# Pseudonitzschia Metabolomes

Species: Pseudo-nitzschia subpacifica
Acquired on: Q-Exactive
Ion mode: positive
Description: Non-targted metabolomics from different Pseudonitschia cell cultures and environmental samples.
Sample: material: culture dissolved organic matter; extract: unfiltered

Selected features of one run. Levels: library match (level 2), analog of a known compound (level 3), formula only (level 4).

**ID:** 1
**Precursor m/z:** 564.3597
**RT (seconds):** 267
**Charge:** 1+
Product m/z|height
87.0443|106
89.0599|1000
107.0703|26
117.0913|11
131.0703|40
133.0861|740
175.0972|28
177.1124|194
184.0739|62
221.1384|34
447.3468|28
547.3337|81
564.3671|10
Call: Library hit: dodecaethylene glycol; C24H50O13; [M+NH4]+; OCCOCCOCCOCCOCCOCCOCCOCCOCCOCCOCCOCCO. Belongs to Organic oxygen compounds / Organooxygen compounds.
Peak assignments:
  87.0443 = C4H7O2+
  89.0599 = C4H9O2+ (*CCOCCO)
  117.0913 = C6H13O2+
  131.0703 = C6H11O3+
  133.0861 = C6H13O3+ (*CCOCCOCCO)
  175.0972 = C8H15O4+
  177.1124 = C8H17O4+ (*CCOCCOCCOCCO)
  221.1384 = C10H21O5+ (*CCOCCOCCOCCOCCO)
  547.3337 = C24H51O13+ loss of NH3

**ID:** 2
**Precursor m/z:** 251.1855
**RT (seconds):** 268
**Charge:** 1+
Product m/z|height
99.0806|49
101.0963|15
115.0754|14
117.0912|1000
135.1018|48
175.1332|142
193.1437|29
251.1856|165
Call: Likely formula C12H26O5 ([M+H]+, ion C12H27O5+).
Possible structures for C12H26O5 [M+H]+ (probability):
  CC(O)COCC(C)OC(C)COCC(C)O 0.29
  Tetrapropylene glycol, CC(O)COC(C)COC(C)COC(C)CO 0.18
  CC(O)COC(C)COCC(C)OCC(C)O 0.17
  1-[2-[2-(2-hydroxypropoxy)propoxy]propoxy]propan-2-ol, CC(O)COCC(C)OCC(C)OCC(C)O 0.09
  3-[3-[3-(3-hydroxypropoxy)propoxy]propoxy]propan-1-ol, OCCCOCCCOCCCOCCCO 0.09
  none of these 0.18
Peak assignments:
  99.0806 = C6H11O+ loss of C6H16O4
  117.0912 = C6H13O2+ loss of C6H14O3
  135.1018 = C6H15O3+ loss of C6H12O2
  175.1332 = C9H19O3+ loss of C3H8O2
  251.1856 = C12H27O5+ (precursor)

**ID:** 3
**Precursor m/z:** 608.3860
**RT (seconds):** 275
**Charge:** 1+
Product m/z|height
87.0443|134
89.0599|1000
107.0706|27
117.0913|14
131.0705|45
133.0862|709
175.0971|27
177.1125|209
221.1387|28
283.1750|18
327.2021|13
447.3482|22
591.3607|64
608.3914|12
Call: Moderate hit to HO-PEG13-OH, O(CCOCCO)CCOCCOCCOCCOCCOCCOCCOCCOCCOCCOCCO; C26H54O14 as [M+NH4]+. The formula is firmer than the structure.
Peak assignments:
  87.0443 = C4H7O2+
  89.0599 = C4H9O2+
  117.0913 = C6H13O2+
  133.0862 = C6H13O3+
  177.1125 = C8H17O4+
  221.1387 = C10H21O5+
  608.3914 = C26H58NO14+ (precursor)

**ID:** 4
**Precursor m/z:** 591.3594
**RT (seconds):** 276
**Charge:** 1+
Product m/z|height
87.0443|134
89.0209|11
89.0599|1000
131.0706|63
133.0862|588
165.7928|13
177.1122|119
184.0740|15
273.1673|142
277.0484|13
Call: [M+H]+ of C26H54O14. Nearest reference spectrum HO-PEG13-OH, OCCOCCOCCOCCOCCOCCOCCOCCOCCOCCOCCOCCOCCO; the fit is partial, so an isomer is as likely.
Peak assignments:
  87.0443 = C4H7O2+
  89.0599 = C4H9O2+
  131.0706 = C6H11O3+
  133.0862 = C6H13O3+
  177.1122 = C8H17O4+

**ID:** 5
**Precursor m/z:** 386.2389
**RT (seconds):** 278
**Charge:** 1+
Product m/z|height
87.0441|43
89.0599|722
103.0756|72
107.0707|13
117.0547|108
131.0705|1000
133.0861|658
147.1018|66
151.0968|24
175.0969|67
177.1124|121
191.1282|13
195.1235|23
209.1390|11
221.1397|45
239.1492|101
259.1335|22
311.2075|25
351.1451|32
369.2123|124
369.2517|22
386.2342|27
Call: Likely formula C16H32O9 ([M+NH4]+, ion C16H36NO9+).
Possible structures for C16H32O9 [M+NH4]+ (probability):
  COC(=O)CCOCCOCCOCCOCCOCCOCCO 0.16
  none of these 0.84
Peak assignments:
  87.0441 = C4H7O2+
  89.0599 = C4H9O2+
  103.0756 = C5H11O2+
  117.0547 = C5H9O3+
  131.0705 = C6H11O3+
  133.0861 = C6H13O3+
  147.1018 = C7H15O3+
  175.0969 = C8H15O4+
  177.1124 = C8H17O4+
  239.1492 = C10H23O6+ loss of C6H13NO3
  369.2123 = C16H33O9+ loss of NH3

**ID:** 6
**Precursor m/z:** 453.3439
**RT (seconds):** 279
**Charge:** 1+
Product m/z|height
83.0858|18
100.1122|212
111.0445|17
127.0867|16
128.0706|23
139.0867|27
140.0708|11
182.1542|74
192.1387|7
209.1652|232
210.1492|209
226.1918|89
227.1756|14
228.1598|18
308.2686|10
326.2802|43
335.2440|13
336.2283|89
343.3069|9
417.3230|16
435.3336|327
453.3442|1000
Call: Composition C24H45N4O4+; not identified further. Likely class: Lactams.
Peak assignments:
  83.0858 = C6H11+
  100.1122 = C6H14N+
  111.0445 = C6H7O2+
  127.0867 = C6H11N2O+
  128.0706 = C6H10NO2+
  139.0867 = C7H11N2O+
  182.1542 = C11H20NO+
  209.1652 = C12H21N2O+
  210.1492 = C12H20NO2+
  226.1918 = C12H24N3O+
  227.1756 = C12H23N2O2+
  228.1598 = C12H22NO3+
  326.2802 = C18H36N3O2+ loss of C6H9NO2
  335.2440 = C18H31N4O2+ loss of C6H14O2
  336.2283 = C18H30N3O3+ loss of C6H15NO
  417.3230 = C24H41N4O2+ loss of 2 H2O
  435.3336 = C24H43N4O3+ loss of H2O
  453.3442 = C24H45N4O4+ (precursor)

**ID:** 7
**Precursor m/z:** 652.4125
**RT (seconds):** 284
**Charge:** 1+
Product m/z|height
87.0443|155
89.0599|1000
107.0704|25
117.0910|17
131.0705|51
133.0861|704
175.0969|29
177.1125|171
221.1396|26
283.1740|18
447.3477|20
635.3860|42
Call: C28H58O15, [M+NH4]+: HO-PEG14-OH or an isomer (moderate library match). OCCOCCOCCOCCOCCOCCOCCOCCOCCOCCOCCOCCOCCOCCO.
Peak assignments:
  87.0443 = C4H7O2+
  89.0599 = C4H9O2+
  117.0910 = C6H13O2+
  131.0705 = C6H11O3+
  133.0861 = C6H13O3+
  175.0969 = C8H15O4+
  177.1125 = C8H17O4+
  221.1396 = C10H21O5+
  635.3860 = C28H59O15+ loss of NH3

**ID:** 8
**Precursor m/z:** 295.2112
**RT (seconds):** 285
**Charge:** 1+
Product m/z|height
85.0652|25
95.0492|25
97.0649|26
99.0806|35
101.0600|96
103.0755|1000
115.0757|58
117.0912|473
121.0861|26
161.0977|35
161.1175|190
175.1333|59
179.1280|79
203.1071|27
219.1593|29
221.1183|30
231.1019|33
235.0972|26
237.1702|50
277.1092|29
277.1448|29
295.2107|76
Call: Likely formula C14H30O6 ([M+H]+, ion C14H31O6+). Likely class: Organooxygen compounds.
Possible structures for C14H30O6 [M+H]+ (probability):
  CC(O)COC(C)COC(C)COC(C)COCCO (in silico) 0.14
  CC(O)COCC(C)OCCOC(C)COCC(C)O 0.03
  none of these 0.83
Peak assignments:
  101.0600 = C5H9O2+ loss of C9H22O4
  103.0755 = C5H11O2+ loss of C9H20O4
  115.0757 = C6H11O2+ loss of C8H20O4
  117.0912 = C6H13O2+ loss of C8H18O4
  161.1175 = C8H17O3+ loss of C6H14O3
  175.1333 = C9H19O3+ loss of C5H12O3
  179.1280 = C8H19O4+ loss of C6H12O2
  237.1702 = C11H25O5+ loss of C3H6O
  295.2107 = C14H31O6+ (precursor)

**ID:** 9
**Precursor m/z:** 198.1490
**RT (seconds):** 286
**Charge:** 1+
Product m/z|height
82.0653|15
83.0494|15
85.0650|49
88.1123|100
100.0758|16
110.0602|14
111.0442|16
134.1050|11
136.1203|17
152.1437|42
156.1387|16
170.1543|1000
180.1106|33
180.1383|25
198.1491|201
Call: Composition C11H20NO2+; not identified further.
Peak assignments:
  85.0650 = C5H9O+ loss of C6H11NO
  88.1123 = C5H14N+ loss of C6H6O2
  152.1437 = C10H18N+ loss of CH2O2
  170.1543 = C10H20NO+ loss of CO
  198.1491 = C11H20NO2+ (precursor)

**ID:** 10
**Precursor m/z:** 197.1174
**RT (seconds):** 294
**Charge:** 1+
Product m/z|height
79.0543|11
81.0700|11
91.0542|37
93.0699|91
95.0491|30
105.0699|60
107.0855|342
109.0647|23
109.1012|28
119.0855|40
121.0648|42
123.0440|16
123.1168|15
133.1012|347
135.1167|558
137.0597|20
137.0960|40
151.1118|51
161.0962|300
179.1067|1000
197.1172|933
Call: C11H16O3, seen as [M+H]+. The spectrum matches Loliolide, C1=C2C(C)(C)CC(O)CC2(C)OC1=O (MSI level 2).
Peak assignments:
  79.0543 = C6H7+ loss of C5H10O3
  81.0700 = C6H9+ loss of C5H8O3
  91.0542 = C7H7+ loss of C4H10O3
  93.0699 = C7H9+ loss of C4H8O3
  95.0491 = C6H7O+ loss of C5H10O2
  105.0699 = C8H9+ loss of C3H8O3
  107.0855 = C8H11+ loss of C3H6O3
  109.0647 = C7H9O+ loss of C4H8O2
  109.1012 = C8H13+ loss of C3H4O3
  119.0855 = C9H11+ loss of C2H6O3
  121.0648 = C8H9O+ loss of C3H8O2
  123.0440 = C7H7O2+ loss of C4H10O
  123.1168 = C9H15+ loss of C2H2O3
  133.1012 = C10H13+ loss of CH2O2 + H2O
  135.1167 = C10H15+ loss of CH2O3
  137.0597 = C8H9O2+ loss of C3H8O
  137.0960 = C9H13O+ loss of C2H4O2
  151.1118 = C10H15O+ loss of CH2O2
  161.0962 = C11H13O+ loss of 2 H2O
  179.1067 = C11H15O2+ loss of H2O
  197.1172 = C11H17O3+ (precursor)

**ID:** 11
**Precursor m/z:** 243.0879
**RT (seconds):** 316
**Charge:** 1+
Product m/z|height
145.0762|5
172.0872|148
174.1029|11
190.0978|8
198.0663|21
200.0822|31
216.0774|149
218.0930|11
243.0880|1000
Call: C12H10N4O2, seen as [M+H]+. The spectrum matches lumichrome, Cc1cc2nc3[nH]c(=O)[nH]c(=O)c3nc2cc1C (MSI level 2). Compound class: Organoheterocyclic compounds > Pteridines and derivatives.
Peak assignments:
  172.0872 = C10H10N3+ loss of C2HNO2
  198.0663 = C11H8N3O+ loss of CH3NO
  200.0822 = C11H10N3O+ loss of HNCO
  216.0774 = C11H10N3O2+ loss of HCN
  243.0880 = C12H11N4O2+ (precursor)

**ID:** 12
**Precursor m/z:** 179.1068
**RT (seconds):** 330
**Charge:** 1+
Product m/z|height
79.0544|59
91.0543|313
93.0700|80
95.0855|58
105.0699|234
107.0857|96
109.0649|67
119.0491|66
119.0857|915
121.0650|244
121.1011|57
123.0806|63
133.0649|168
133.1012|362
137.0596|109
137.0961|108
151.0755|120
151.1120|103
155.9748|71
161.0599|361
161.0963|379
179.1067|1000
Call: Composition C11H15O2+; not identified further.
Peak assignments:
  79.0544 = C6H7+ loss of C5H8O2
  91.0543 = C7H7+ loss of C4H8O2
  93.0700 = C7H9+ loss of C4H6O2
  95.0855 = C7H11+ loss of C4H4O2
  105.0699 = C8H9+ loss of C3H6O2
  107.0857 = C8H11+ loss of C3H4O2
  109.0649 = C7H9O+ loss of C4H6O
  119.0491 = C8H7O+ loss of C3H8O
  119.0857 = C9H11+ loss of C2H4O2
  121.0650 = C8H9O+ loss of C3H6O
  121.1011 = C9H13+ loss of C2H2O2
  123.0806 = C8H11O+ loss of C3H4O
  133.0649 = C9H9O+ loss of C2H6O
  133.1012 = C10H13+ loss of CH2O2
  137.0596 = C8H9O2+ loss of C3H6
  137.0961 = C9H13O+ loss of C2H2O
  151.0755 = C9H11O2+ loss of C2H4
  151.1120 = C10H15O+ loss of CO
  161.0963 = C11H13O+ loss of H2O
  179.1067 = C11H15O2+ (precursor)

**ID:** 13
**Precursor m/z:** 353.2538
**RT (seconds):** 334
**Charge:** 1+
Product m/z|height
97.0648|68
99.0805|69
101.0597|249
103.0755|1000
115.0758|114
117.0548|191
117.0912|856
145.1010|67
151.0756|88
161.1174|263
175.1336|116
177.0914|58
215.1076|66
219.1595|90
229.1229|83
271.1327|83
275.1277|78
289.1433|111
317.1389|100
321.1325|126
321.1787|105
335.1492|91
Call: Likely formula C17H36O7 ([M+H]+, ion C17H37O7+).
Peak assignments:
  97.0648 = C6H9O+
  99.0805 = C6H11O+
  101.0597 = C5H9O2+
  103.0755 = C5H11O2+
  115.0758 = C6H11O2+
  117.0548 = C5H9O3+
  117.0912 = C6H13O2+
  145.1010 = C11H13+
  151.0756 = C9H11O2+
  161.1174 = C8H17O3+ loss of C9H20O4
  175.1336 = C9H19O3+ loss of C8H18O4
  177.0914 = C11H13O2+ loss of C6H24O5
  219.1595 = C11H23O4+ loss of C6H14O3

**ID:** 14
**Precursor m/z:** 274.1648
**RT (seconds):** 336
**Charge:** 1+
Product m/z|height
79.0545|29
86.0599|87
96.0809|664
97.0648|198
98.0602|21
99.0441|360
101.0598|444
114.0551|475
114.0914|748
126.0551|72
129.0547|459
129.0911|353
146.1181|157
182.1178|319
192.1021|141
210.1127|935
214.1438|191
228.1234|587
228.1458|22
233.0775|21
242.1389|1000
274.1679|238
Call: Composition C13H24NO5+; not identified further. Likely class: Fatty Acyls.
Peak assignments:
  86.0599 = C4H8NO+ loss of C9H16O4
  96.0809 = C6H10N+ loss of C7H14O5
  97.0648 = C6H9O+ loss of C7H15NO4
  99.0441 = C5H7O2+ loss of C8H17NO3
  101.0598 = C5H9O2+ loss of C8H15NO3
  114.0551 = C5H8NO2+ loss of C8H16O3
  114.0914 = C6H12NO+ loss of C7H12O4
  126.0551 = C6H8NO2+ loss of C7H16O3
  129.0547 = C6H9O3+ loss of C7H15NO2
  129.0911 = C7H13O2+ loss of C6H11NO3
  146.1181 = C7H16NO2+ loss of C6H8O3
  182.1178 = C10H16NO2+ loss of C3H8O3
  192.1021 = C11H14NO2+ loss of C2H10O3
  210.1127 = C11H16NO3+ loss of C2H8O2
  214.1438 = C11H20NO3+ loss of C2H4O2
  228.1234 = C11H18NO4+ loss of C2H6O
  242.1389 = C12H20NO4+ loss of CH4O
  274.1679 = C13H24NO5+ (precursor)

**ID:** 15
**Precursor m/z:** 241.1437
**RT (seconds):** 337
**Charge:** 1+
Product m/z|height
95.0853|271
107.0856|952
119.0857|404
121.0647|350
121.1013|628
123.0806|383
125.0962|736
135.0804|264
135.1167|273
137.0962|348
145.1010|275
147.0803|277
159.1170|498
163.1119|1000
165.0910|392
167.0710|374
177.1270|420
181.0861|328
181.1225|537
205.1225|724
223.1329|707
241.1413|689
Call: Likely formula C13H20O4 ([M+H]+, ion C13H21O4+).
Peak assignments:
  95.0853 = C7H11+ loss of C6H10O4
  107.0856 = C8H11+ loss of C5H10O4
  119.0857 = C9H11+ loss of C4H10O4
  121.0647 = C8H9O+ loss of C5H12O3
  121.1013 = C9H13+ loss of C4H8O4
  123.0806 = C8H11O+ loss of C5H10O3
  125.0962 = C8H13O+ loss of C5H8O3
  135.0804 = C9H11O+ loss of C4H10O3
  135.1167 = C10H15+ loss of C3H6O4
  137.0962 = C9H13O+ loss of C4H8O3
  145.1010 = C11H13+ loss of C2H8O4
  147.0803 = C10H11O+ loss of C3H10O3
  159.1170 = C12H15+ loss of CH6O4
  163.1119 = C11H15O+ loss of C2H6O3
  165.0910 = C10H13O2+ loss of C3H8O2
  167.0710 = C9H11O3+ loss of C4H10O
  177.1270 = C12H17O+ loss of CH2O2 + H2O
  181.0861 = C10H13O3+ loss of C3H8O
  181.1225 = C11H17O2+ loss of C2H4O2
  205.1225 = C13H17O2+ loss of 2 H2O
  223.1329 = C13H19O3+ loss of H2O
  241.1413 = C13H21O4+ (precursor)

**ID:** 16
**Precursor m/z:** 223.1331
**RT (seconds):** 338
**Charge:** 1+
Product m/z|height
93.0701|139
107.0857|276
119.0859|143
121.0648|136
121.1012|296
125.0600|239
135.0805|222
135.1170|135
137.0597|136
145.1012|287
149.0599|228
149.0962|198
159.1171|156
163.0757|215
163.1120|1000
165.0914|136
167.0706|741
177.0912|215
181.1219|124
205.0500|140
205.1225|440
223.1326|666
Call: Composition C13H19O3+; not identified further. Co-elutes with 15, which gives this ion as a fragment: possibly formed in the source.
Peak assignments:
  93.0701 = C7H9+ loss of C6H10O3
  107.0857 = C8H11+ loss of C5H8O3
  119.0859 = C9H11+ loss of C4H8O3
  121.0648 = C8H9O+ loss of C5H10O2
  121.1012 = C9H13+ loss of C4H6O3
  125.0600 = C7H9O2+ loss of C6H10O
  135.0805 = C9H11O+ loss of C4H8O2
  135.1170 = C10H15+ loss of C3H4O3
  137.0597 = C8H9O2+ loss of C5H10O
  145.1012 = C11H13+ loss of C2H6O3
  149.0599 = C9H9O2+ loss of C4H10O
  149.0962 = C10H13O+ loss of C3H6O2
  159.1171 = C12H15+ loss of CH2O2 + H2O
  163.0757 = C10H11O2+ loss of C3H8O
  163.1120 = C11H15O+ loss of C2H4O2
  165.0914 = C10H13O2+ loss of C3H6O
  167.0706 = C9H11O3+ loss of C4H8
  177.0912 = C11H13O2+ loss of C2H6O
  181.1219 = C11H17O2+ loss of C2H2O
  205.1225 = C13H17O2+ loss of H2O
  223.1326 = C13H19O3+ (precursor)

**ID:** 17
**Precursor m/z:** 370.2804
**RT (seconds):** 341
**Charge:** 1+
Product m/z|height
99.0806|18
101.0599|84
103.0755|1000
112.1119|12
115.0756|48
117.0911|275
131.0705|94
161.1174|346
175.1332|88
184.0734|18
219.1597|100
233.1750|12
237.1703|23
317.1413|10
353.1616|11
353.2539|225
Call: Likely formula C17H36O7 ([M+NH4]+, ion C17H40NO7+). Likely class: Organooxygen compounds.
Possible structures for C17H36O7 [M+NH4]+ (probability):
  CC(O)COC(C)COC(C)COC(C)COC(C)COCCO (in silico) 0.07
  OCCCOCCCOCCCOCCCOCCOCCCO (in silico) 0.03
  none of these 0.90
Peak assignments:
  101.0599 = C5H9O2+
  103.0755 = C5H11O2+
  115.0756 = C6H11O2+
  117.0911 = C6H13O2+
  131.0705 = C6H11O3+
  161.1174 = C8H17O3+
  175.1332 = C9H19O3+ loss of C8H21NO4
  353.2539 = C17H37O7+ loss of NH3

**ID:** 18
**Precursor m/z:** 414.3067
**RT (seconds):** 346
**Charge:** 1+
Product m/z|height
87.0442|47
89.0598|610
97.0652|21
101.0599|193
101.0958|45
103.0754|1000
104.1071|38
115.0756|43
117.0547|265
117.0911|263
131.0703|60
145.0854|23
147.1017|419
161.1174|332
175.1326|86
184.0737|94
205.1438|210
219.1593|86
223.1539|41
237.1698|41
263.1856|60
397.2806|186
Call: Likely formula C19H40O8 ([M+NH4]+, ion C19H44NO8+). Likely class: Organooxygen compounds.
Peak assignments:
  87.0442 = C4H7O2+
  89.0598 = C4H9O2+
  101.0599 = C5H9O2+
  101.0958 = C6H13O+
  103.0754 = C5H11O2+
  115.0756 = C6H11O2+
  117.0547 = C5H9O3+
  117.0911 = C6H13O2+
  131.0703 = C6H11O3+
  147.1017 = C7H15O3+
  161.1174 = C8H17O3+
  175.1326 = C9H19O3+
  205.1438 = C10H21O4+
  219.1593 = C11H23O4+ loss of C8H21NO4
  223.1539 = C10H23O5+ loss of C9H21NO3
  237.1698 = C11H25O5+ loss of C8H19NO3
  397.2806 = C19H41O8+ loss of NH3

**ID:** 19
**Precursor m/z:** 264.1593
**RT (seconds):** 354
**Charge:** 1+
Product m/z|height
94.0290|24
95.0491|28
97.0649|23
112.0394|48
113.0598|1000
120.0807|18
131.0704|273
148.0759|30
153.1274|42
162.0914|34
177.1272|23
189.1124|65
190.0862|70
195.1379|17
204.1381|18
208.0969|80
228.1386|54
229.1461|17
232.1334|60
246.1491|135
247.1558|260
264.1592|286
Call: Composition C15H22NO3+; not identified further.
Peak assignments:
  112.0394 = C5H6NO2+ loss of C10H16O
  113.0598 = C6H9O2+ loss of C9H13NO
  131.0704 = C6H11O3+ loss of C9H11N
  153.1274 = C10H17O+ loss of C5H5NO2
  190.0862 = C11H12NO2+ loss of C4H10O
  208.0969 = C11H14NO3+ loss of C4H8
  228.1386 = C15H18NO+ loss of 2 H2O
  232.1334 = C14H18NO2+ loss of CH4O
  246.1491 = C15H20NO2+ loss of H2O
  264.1592 = C15H22NO3+ (precursor)

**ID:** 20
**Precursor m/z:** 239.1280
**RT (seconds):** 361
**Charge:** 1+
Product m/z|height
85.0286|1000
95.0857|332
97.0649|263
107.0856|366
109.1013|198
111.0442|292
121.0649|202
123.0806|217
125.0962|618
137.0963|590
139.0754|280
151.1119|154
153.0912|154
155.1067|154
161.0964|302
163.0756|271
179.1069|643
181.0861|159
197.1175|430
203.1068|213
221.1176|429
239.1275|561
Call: Composition C13H19O4+; not identified further.
Peak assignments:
  85.0286 = C4H5O2+ loss of C9H14O2
  95.0857 = C7H11+ loss of C6H8O4
  97.0649 = C6H9O+ loss of C7H10O3
  107.0856 = C8H11+ loss of C5H8O4
  109.1013 = C8H13+ loss of C5H6O4
  111.0442 = C6H7O2+ loss of C7H12O2
  121.0649 = C8H9O+ loss of C5H10O3
  123.0806 = C8H11O+ loss of C5H8O3
  125.0962 = C8H13O+ loss of C5H6O3
  137.0963 = C9H13O+ loss of C4H6O3
  139.0754 = C8H11O2+ loss of C5H8O2
  151.1119 = C10H15O+ loss of C3H4O3
  153.0912 = C9H13O2+ loss of C4H6O2
  155.1067 = C9H15O2+ loss of C4H4O2
  161.0964 = C11H13O+ loss of C2H6O3
  163.0756 = C10H11O2+ loss of C3H8O2
  179.1069 = C11H15O2+ loss of C2H4O2
  181.0861 = C10H13O3+ loss of C3H6O
  197.1175 = C11H17O3+ loss of C2H2O
  203.1068 = C13H15O2+ loss of 2 H2O
  221.1176 = C13H17O3+ loss of H2O
  239.1275 = C13H19O4+ (precursor)

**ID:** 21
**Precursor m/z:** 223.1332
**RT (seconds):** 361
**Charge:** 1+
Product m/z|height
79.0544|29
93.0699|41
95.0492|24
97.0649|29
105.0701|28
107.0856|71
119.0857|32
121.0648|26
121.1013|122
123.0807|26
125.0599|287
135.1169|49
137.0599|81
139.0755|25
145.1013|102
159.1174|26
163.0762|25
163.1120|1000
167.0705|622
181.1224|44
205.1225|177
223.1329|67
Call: Likely formula C13H18O3 ([M+H]+, ion C13H19O3+).
Peak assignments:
  93.0699 = C7H9+ loss of C6H10O3
  107.0856 = C8H11+ loss of C5H8O3
  121.1013 = C9H13+ loss of C4H6O3
  125.0599 = C7H9O2+ loss of C6H10O
  135.1169 = C10H15+ loss of C3H4O3
  137.0599 = C8H9O2+ loss of C5H10O
  145.1013 = C11H13+ loss of C2H6O3
  163.1120 = C11H15O+ loss of C2H4O2
  167.0705 = C9H11O3+ loss of C4H8
  181.1224 = C11H17O2+ loss of C2H2O
  205.1225 = C13H17O2+ loss of H2O
  223.1329 = C13H19O3+ (precursor)

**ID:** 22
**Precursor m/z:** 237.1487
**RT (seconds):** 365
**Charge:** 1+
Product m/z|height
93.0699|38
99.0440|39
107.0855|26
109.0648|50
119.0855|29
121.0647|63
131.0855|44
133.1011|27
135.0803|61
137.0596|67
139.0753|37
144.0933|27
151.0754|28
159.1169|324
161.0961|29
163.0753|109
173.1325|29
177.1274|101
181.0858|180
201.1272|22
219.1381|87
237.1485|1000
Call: Composition C14H21O3+; not identified further.
Peak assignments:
  93.0699 = C7H9+ loss of C7H12O3
  99.0440 = C5H7O2+ loss of C9H14O
  107.0855 = C8H11+ loss of C6H10O3
  109.0648 = C7H9O+ loss of C7H12O2
  119.0855 = C9H11+ loss of C5H10O3
  121.0647 = C8H9O+ loss of C6H12O2
  131.0855 = C10H11+ loss of C4H10O3
  133.1011 = C10H13+ loss of C4H8O3
  135.0803 = C9H11O+ loss of C5H10O2
  137.0596 = C8H9O2+ loss of C6H12O
  139.0753 = C8H11O2+ loss of C6H10O
  151.0754 = C9H11O2+ loss of C5H10O
  159.1169 = C12H15+ loss of C2H6O3
  161.0961 = C11H13O+ loss of C3H8O2
  163.0753 = C10H11O2+ loss of C4H10O
  173.1325 = C13H17+ loss of CH2O2 + H2O
  177.1274 = C12H17O+ loss of C2H4O2
  181.0858 = C10H13O3+ loss of C4H8
  201.1272 = C14H17O+ loss of 2 H2O
  219.1381 = C14H19O2+ loss of H2O
  237.1485 = C14H21O3+ (precursor)

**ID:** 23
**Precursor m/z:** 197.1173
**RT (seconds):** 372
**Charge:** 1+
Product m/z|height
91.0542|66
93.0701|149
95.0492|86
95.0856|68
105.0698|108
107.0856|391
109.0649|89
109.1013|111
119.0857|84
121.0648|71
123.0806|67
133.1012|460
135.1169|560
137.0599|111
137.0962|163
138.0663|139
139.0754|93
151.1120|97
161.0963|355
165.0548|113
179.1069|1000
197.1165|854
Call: Loliolide, C11H16O3, [M+H]+, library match (level 2). SMILES CC1(C)CC(O)CC2(C)OC(=O)C=C12. Compound class: Organoheterocyclic compounds > Benzofurans.
Peak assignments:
  91.0542 = C7H7+ loss of C4H10O3
  93.0701 = C7H9+ loss of C4H8O3
  95.0492 = C6H7O+ loss of C5H10O2
  95.0856 = C7H11+ loss of C4H6O3
  105.0698 = C8H9+ loss of C3H8O3
  107.0856 = C8H11+ loss of C3H6O3
  109.0649 = C7H9O+ loss of C4H8O2
  109.1013 = C8H13+ loss of C3H4O3
  119.0857 = C9H11+ loss of C2H6O3
  121.0648 = C8H9O+ loss of C3H8O2
  123.0806 = C8H11O+ loss of C3H6O2
  133.1012 = C10H13+ loss of CH2O2 + H2O
  135.1169 = C10H15+ loss of CH2O3
  137.0599 = C8H9O2+ loss of C3H8O
  137.0962 = C9H13O+ loss of C2H4O2
  151.1120 = C10H15O+ loss of CH2O2
  161.0963 = C11H13O+ loss of 2 H2O
  179.1069 = C11H15O2+ loss of H2O
  197.1165 = C11H17O3+ (precursor)

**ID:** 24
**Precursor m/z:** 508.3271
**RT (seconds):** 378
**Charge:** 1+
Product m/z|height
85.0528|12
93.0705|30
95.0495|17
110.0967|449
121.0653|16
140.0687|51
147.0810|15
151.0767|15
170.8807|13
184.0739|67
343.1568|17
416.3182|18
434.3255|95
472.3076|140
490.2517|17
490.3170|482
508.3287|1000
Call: Composition C28H46NO7+; not identified further.
Peak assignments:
  93.0705 = C7H9+
  110.0967 = C7H12N+
  184.0739 = C9H12O4+•
  472.3076 = C28H42NO5+ loss of 2 H2O
  490.3170 = C28H44NO6+ loss of H2O
  508.3287 = C28H46NO7+ (precursor)

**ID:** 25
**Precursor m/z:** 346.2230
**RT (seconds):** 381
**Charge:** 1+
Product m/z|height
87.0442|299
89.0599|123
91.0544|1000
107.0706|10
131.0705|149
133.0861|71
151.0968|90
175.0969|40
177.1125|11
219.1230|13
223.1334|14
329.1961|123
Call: Composition C17H32NO6+; not identified further.
Peak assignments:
  87.0442 = C4H7O2+
  89.0599 = C4H9O2+
  91.0544 = C7H7+
  131.0705 = C6H11O3+
  133.0861 = C6H13O3+
  151.0968 = C6H15O4+ loss of C11H17NO2
  175.0969 = C8H15O4+ loss of C9H17NO2
  329.1961 = C17H29O6+ loss of NH3
